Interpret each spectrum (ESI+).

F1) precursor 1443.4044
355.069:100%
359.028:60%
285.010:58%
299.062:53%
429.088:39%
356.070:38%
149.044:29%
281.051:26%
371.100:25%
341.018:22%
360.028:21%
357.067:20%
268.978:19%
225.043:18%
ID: Not annotated. Elutes at 716 s.

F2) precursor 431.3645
148.076:100% [C9H10NO+]
90.976:66%
165.102:30% [C9H13N2O+]
158.964:24%
226.952:18%
309.327:18% [C20H41N2+]
295.091:10%
105.033:7% [C7H5O+]
147.092:7% [C9H11N2+]
ID: Likely formula C27H46N2O2 ([M+H]+, ion C27H47N2O2+). Class: Benzene and substituted derivatives. Elutes at 719 s.
Candidates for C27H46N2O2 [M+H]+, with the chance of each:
CCCCCCCCCCCCCCCCCC(=O)NCCNC(=O)c1ccccc1 (in silico): 20%
other: 80%

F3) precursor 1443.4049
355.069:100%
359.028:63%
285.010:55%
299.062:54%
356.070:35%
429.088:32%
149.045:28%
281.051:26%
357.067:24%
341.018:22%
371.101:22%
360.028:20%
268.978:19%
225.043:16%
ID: Unassigned. Elutes at 720 s.

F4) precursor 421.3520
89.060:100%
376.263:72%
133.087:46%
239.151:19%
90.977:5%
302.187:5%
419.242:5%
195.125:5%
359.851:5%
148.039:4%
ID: No confident match or formula. Elutes at 723 s.

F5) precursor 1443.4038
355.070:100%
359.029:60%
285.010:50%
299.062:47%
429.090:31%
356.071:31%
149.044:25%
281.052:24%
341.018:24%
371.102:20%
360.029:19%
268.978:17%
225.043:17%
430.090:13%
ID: No confident match or formula. Elutes at 725 s.

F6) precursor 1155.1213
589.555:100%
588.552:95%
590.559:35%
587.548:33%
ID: No annotation. Elutes at 726 s.

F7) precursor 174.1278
132.081:100% [C9H10N+ (loss of C3H6)]
174.128:96% [precursor]
118.065:49% [C8H8N+ (loss of C4H8)]
144.081:29% [C10H10N+ (loss of C2H6)]
145.088:21% [C10H11N+•]
159.104:19% [C11H13N+•]
106.065:19% [C7H8N+ (loss of C5H8)]
91.054:15% [C7H7+ (loss of C5H9N)]
117.057:14% [C8H7N+•]
57.070:13% [C4H9+]
130.065:10% [C9H8N+ (loss of C3H8)]
158.097:9% [C11H12N+ (loss of CH4)]
131.073:9%
146.096:7% [C10H12N+ (loss of C2H4)]
ID: [M+H]+, C12H15N, CC1=CC(C)(C)Nc2ccccc21, 2,2,4-Trimethyl-1,2-dihydroquinoline [level 2]. (Organoheterocyclic compounds / Quinolines and derivatives). Elutes at 727 s.

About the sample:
Organism: Amycolatopsis japonicum
Acquired on: Orbitrap ID-X
Preparation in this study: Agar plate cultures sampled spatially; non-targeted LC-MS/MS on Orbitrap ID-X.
Setting: agar plate
Dataset: Spatial Metabolomics of Amycolatopsis japonicum and different soil strain interactions
Keywords: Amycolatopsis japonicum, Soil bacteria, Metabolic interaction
